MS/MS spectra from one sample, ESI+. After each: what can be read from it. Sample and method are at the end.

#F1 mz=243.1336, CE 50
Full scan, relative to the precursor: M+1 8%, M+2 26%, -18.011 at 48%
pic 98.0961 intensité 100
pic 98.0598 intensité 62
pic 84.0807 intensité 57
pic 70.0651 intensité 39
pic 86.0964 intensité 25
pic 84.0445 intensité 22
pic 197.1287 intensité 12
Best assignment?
Ion formula C11H19N2O4+; adduct and structure open. Eluted at 1122 s.
Peak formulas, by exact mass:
70.0651 = C4H8N+ loss of C7H11NO4
84.0445 = C4H6NO+ loss of C7H13NO3
84.0807 = C5H10N+ loss of C6H9NO4
86.0964 = C5H12N+ loss of C6H7NO4
98.0598 = C5H8NO+ loss of C6H11NO3
98.0961 = C6H12N+ loss of C5H7NO4
197.1287 = C10H17N2O2+ loss of CH2O2

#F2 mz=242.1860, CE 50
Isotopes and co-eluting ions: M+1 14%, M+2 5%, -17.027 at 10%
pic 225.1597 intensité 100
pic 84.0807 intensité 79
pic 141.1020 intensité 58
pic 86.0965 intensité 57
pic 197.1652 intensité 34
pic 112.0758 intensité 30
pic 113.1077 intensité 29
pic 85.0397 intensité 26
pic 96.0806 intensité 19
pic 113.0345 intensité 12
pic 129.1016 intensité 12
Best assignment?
C12H24N3O2+; most likely C12H23N3O2 as [M+H]+. No structure assigned. Eluted at 1122 s.
Possible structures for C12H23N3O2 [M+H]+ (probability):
3-(4-aminobutyl)-6-(2-methylpropyl)piperazine-2,5-dione, CC(C)CC1NC(=O)C(CCCCN)NC1=O 0.29
3-(4-aminobutyl)-6-[(2S)-butan-2-yl]piperazine-2,5-dione, CCC(C)C1NC(=O)C(CCCCN)NC1=O (in silico) 0.10
none of these 0.61
Peak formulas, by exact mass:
84.0807 = C5H10N+ loss of C7H14N2O2
85.0397 = C3H5N2O+ loss of C9H19NO
86.0965 = C5H12N+ loss of C7H12N2O2
96.0806 = C6H10N+ loss of C6H14N2O2
112.0758 = C6H10NO+ loss of C6H14N2O
113.0345 = C4H5N2O2+ loss of C8H19N
113.1077 = C6H13N2+ loss of C6H11NO2
129.1016 = C6H13N2O+ loss of C6H11NO
141.1020 = C7H13N2O+ loss of C5H11NO
197.1652 = C11H21N2O+ loss of CH3NO
225.1597 = C12H21N2O2+ loss of NH3

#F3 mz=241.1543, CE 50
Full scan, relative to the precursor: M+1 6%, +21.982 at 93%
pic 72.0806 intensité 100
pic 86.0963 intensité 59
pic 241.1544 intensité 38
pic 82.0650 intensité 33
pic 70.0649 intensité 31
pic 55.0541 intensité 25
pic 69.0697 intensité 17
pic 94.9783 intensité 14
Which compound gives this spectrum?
Ion formula C12H21N2O3+; adduct and structure open. Eluted at 1122 s.
Peak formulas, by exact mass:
55.0541 = C4H7+ loss of C8H14N2O3
69.0697 = C5H9+ loss of C7H12N2O3
70.0649 = C4H8N+ loss of C8H13NO3
72.0806 = C4H10N+ loss of C8H11NO3
82.0650 = C5H8N+ loss of C7H13NO3
86.0963 = C5H12N+ loss of C7H9NO3
241.1544 = precursor

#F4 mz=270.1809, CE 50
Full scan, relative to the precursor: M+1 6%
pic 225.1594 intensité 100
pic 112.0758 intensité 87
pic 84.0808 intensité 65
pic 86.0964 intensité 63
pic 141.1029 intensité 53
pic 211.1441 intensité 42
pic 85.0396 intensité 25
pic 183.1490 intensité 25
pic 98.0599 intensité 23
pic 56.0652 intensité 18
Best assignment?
Ion formula C13H24N3O3+; adduct and structure open. Eluted at 1122 s.
Peak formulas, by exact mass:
84.0808 = C5H10N+ loss of C8H14N2O3
85.0396 = C3H5N2O+ loss of C10H19NO2
86.0964 = C5H12N+ loss of C8H12N2O3
98.0599 = C5H8NO+ loss of C8H16N2O2
112.0758 = C6H10NO+ loss of C7H14N2O2
141.1029 = C7H13N2O+ loss of C6H11NO2
183.1490 = C10H19N2O+ loss of C3H5NO2
211.1441 = C11H19N2O2+ loss of C2H5NO
225.1594 = C12H21N2O2+ loss of CH3NO

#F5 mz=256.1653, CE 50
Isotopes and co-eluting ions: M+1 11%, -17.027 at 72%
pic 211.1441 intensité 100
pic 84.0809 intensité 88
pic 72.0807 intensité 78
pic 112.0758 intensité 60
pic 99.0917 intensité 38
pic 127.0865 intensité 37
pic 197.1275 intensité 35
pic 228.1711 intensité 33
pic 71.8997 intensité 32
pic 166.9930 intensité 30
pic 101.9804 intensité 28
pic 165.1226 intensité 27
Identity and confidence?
Ion formula C12H22N3O3+; adduct and structure open. Class: Carboxylic acids and derivatives. Eluted at 1122 s.
Peak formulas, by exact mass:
72.0807 = C4H10N+ loss of C8H12N2O3
84.0809 = C5H10N+ loss of C7H12N2O3
99.0917 = C5H11N2+ loss of C7H11NO3
112.0758 = C6H10NO+ loss of C6H12N2O2
127.0865 = C6H11N2O+ loss of C6H11NO2
165.1226 = C6H17N2O3+ loss of C6H5N
197.1275 = C10H17N2O2+ loss of C2H5NO
211.1441 = C11H19N2O2+ loss of CH3NO
228.1711 = C11H22N3O2+ loss of CO

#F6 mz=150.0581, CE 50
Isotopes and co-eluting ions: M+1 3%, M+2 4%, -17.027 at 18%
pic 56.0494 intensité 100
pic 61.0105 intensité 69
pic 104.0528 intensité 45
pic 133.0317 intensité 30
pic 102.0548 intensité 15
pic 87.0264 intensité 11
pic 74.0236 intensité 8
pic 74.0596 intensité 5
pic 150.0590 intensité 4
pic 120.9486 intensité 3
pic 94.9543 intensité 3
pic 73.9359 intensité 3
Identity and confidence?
Putatively Methionine (C5H11NO2S, [M+H]+): CSCCC(N)C(=O)O. Eluted at 1123 s.
Peak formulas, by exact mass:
56.0494 = C3H6N+ loss of C2H6O2S
61.0105 = C2H5S+ loss of C3H7NO2
74.0236 = C2H4NO2+ loss of C3H8S
74.0596 = C3H8NO+ loss of C2H4OS
87.0264 = C4H7S+ loss of CH5NO2
102.0548 = C4H8NO2+ loss of CH4S
104.0528 = C4H10NS+ loss of CH2O2
133.0317 = C5H9O2S+ loss of NH3
150.0590 = precursor

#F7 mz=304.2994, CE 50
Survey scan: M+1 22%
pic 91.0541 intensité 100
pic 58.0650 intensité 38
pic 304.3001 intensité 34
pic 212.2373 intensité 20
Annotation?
Ion formula C21H38N+; adduct and structure open. Eluted at 1123 s.
Peak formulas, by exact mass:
58.0650 = C3H8N+
91.0541 = C7H7+
212.2373 = C14H30N+ loss of C7H8
304.3001 = precursor

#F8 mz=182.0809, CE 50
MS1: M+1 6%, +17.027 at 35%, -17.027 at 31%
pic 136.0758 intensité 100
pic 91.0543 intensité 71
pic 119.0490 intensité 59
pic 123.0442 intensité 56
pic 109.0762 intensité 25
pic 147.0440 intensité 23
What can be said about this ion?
[M+H]+, C9H11NO3, NC(Cc1ccc(O)cc1)C(=O)O, Tyrosine [level 2]. Eluted at 1123 s.
Peak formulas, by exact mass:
91.0543 = C7H7+ benzyl/tropylium
119.0490 = C8H7O+ loss of CH5NO2
123.0442 = C7H7O2+ loss of C2H5NO
136.0758 = C8H10NO+ tyrosine immonium
147.0440 = C9H7O2+ loss of H2O + NH3

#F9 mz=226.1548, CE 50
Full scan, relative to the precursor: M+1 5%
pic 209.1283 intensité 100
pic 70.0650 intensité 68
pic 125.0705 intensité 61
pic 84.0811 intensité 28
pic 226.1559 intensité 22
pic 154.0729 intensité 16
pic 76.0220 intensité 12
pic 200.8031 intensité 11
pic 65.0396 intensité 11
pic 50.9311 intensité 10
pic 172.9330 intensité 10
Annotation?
Ion formula C11H20N3O2+; adduct and structure open. Eluted at 1123 s.
Peak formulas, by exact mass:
70.0650 = C4H8N+ loss of C7H12N2O2
84.0811 = C5H10N+ loss of C6H10N2O2
125.0705 = C6H9N2O+ loss of C5H11NO
154.0729 = C7H10N2O2+•
209.1283 = C11H17N2O2+ loss of NH3
226.1559 = precursor

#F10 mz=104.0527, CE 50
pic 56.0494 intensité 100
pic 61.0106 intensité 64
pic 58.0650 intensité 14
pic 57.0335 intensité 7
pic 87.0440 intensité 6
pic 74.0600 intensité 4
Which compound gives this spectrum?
Ion formula C4H10NS+; adduct and structure open. May be an in-source fragment. Eluted at 1123 s.
Peak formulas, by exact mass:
56.0494 = C3H6N+ loss of CH4S
58.0650 = C3H8N+ loss of CH2S
61.0106 = C2H5S+ loss of C2H5N

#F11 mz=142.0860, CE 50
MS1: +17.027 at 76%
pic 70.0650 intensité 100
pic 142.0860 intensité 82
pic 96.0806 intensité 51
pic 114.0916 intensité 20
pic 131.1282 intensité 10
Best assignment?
Ion formula C7H12NO2+; adduct and structure open. Eluted at 1123 s.
Possible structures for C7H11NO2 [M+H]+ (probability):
CC1OC(=O)C2CCCN12 0.18
none of these 0.82
Peak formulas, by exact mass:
70.0650 = C4H8N+ loss of C3H4O2
96.0806 = C6H10N+ loss of CH2O2
114.0916 = C6H12NO+ loss of CO
142.0860 = precursor

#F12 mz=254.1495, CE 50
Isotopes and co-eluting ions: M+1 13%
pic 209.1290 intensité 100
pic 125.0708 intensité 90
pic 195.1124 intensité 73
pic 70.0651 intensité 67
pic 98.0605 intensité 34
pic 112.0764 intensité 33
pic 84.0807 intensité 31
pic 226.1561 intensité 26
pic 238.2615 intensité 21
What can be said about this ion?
Ion formula C12H20N3O3+; adduct and structure open. Eluted at 1123 s.
Peak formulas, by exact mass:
70.0651 = C4H8N+ loss of C8H12N2O3
84.0807 = C5H10N+ loss of C7H10N2O3
98.0605 = C5H8NO+ loss of C7H12N2O2
112.0764 = C6H10NO+ loss of C6H10N2O2
125.0708 = C6H9N2O+ loss of C6H11NO2
195.1124 = C10H15N2O2+ loss of C2H5NO
209.1290 = C11H17N2O2+ loss of CH3NO

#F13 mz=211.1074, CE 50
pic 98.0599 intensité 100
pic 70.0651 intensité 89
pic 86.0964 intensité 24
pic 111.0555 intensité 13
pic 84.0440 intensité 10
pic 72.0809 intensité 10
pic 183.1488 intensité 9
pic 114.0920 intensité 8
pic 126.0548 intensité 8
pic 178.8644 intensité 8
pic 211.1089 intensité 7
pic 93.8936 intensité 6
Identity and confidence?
Ion formula C10H15N2O3+; adduct and structure open. Eluted at 1123 s.
Possible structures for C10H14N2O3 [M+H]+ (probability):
Cyclic-Pro-hyp, O=C1C2CC(O)CN2C(=O)C2CCCN12 0.10
none of these 0.90
Peak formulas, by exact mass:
70.0651 = C4H8N+ loss of C6H7NO3
72.0809 = C4H10N+ loss of C6H5NO3
84.0440 = C4H6NO+ loss of C6H9NO2
86.0964 = C5H12N+ loss of C5H3NO3
98.0599 = C5H8NO+ loss of C5H7NO2
111.0555 = C5H7N2O+ loss of C5H8O2
114.0920 = C6H12NO+ loss of C4H3NO2
126.0548 = C6H8NO2+ loss of C4H7NO
211.1089 = precursor

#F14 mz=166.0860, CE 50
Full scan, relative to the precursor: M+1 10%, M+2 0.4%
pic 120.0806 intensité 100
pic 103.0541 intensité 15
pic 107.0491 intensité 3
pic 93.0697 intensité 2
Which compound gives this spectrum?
[M+H]+ of Phenylalanine (C9H11NO2); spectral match. NC(Cc1ccccc1)C(=O)O. Eluted at 1124 s.
Peak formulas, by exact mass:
93.0697 = C7H9+ loss of C2H3NO2
103.0541 = C8H7+ loss of CH5NO2
107.0491 = C7H7O+ loss of C2H5NO
120.0806 = C8H10N+ loss of CH2O2

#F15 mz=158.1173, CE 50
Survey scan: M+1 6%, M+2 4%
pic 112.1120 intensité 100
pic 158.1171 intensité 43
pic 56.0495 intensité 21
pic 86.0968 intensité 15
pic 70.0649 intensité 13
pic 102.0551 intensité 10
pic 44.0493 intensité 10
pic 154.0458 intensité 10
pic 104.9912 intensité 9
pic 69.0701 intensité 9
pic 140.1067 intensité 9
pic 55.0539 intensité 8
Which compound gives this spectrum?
C8H16NO2+; most likely C8H15NO2 as [M+H]+. No structure assigned. Eluted at 1124 s.
Possible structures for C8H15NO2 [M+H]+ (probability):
2-(ethenylamino)-4-methylpentanoic acid, C=CNC(CC(C)C)C(=O)O 0.19
2-methyl-4-(2-methylpropyl)-1,3-oxazolidin-5-one, CC(C)CC1NC(C)OC1=O 0.09
2-(pentylideneamino)propanoic acid, CCCCC=NC(C)C(=O)O 0.06
C=CNC(C(=O)O)C(C)CC (in silico) 0.05
none of these 0.61
Peak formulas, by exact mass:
44.0493 = C2H6N+ loss of C6H10O2
55.0539 = C4H7+ loss of C4H9NO2
56.0495 = C3H6N+ loss of C5H10O2
69.0701 = C5H9+ loss of C3H7NO2
70.0649 = C4H8N+ loss of C4H8O2
86.0968 = C5H12N+ loss of C3H4O2
102.0551 = C4H8NO2+ loss of C4H8
112.1120 = C7H14N+ loss of CH2O2
140.1067 = C8H14NO+ loss of H2O
158.1171 = precursor

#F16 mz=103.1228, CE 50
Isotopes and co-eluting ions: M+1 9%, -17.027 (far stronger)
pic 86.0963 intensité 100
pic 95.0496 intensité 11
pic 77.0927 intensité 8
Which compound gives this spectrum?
C5H15N2+; most likely C5H14N2 as [M+H]+. No structure assigned. Class: Organonitrogen compounds. Eluted at 1124 s.
Possible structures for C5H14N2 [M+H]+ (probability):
Cadaverine, NCCCCCN 0.12
none of these 0.88
Peak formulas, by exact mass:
86.0963 = C5H12N+ loss of NH3

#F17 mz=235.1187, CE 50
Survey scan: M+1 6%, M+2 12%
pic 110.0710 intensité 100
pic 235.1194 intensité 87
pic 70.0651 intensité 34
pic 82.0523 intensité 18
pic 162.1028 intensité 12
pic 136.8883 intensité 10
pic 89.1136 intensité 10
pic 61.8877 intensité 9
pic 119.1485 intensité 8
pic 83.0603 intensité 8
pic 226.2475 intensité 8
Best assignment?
[M+H]+ of C11H14N4O2. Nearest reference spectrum Cyclo(his-pro), O=C1NC(Cc2cnc[nH]2)C(=O)N2CCCC12; the fit is partial, so an isomer is as likely. Eluted at 1124 s.
Peak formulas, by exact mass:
70.0651 = C4H8N+ loss of C7H7N3O2
83.0603 = C4H7N2+ loss of C7H8N2O2
110.0710 = C5H8N3+ loss of C6H7NO2
162.1028 = C9H12N3+ loss of C2H3NO2
235.1194 = precursor

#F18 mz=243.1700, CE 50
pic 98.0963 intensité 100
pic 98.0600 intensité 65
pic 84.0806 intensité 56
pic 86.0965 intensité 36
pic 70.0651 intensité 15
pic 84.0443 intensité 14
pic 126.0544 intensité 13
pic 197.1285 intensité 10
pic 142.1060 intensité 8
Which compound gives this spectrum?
Ion formula C12H23N2O3+; adduct and structure open. Eluted at 1124 s.
Peak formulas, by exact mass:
70.0651 = C4H8N+ loss of C8H15NO3
84.0443 = C4H6NO+ loss of C8H17NO2
84.0806 = C5H10N+ loss of C7H13NO3
86.0965 = C5H12N+ loss of C7H11NO3
98.0600 = C5H8NO+ loss of C7H15NO2
98.0963 = C6H12N+ loss of C6H11NO3
126.0544 = C6H8NO2+ loss of C6H15NO
197.1285 = C10H17N2O2+ loss of C2H6O

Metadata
Organism or sample type: Escherichia coli
Mass spectrometer: Thermo Orbitrap Exploris 240
Material: culture supernatant
Treatment: untreated growth control
Time: 2 h
Strain: clinical isolate
This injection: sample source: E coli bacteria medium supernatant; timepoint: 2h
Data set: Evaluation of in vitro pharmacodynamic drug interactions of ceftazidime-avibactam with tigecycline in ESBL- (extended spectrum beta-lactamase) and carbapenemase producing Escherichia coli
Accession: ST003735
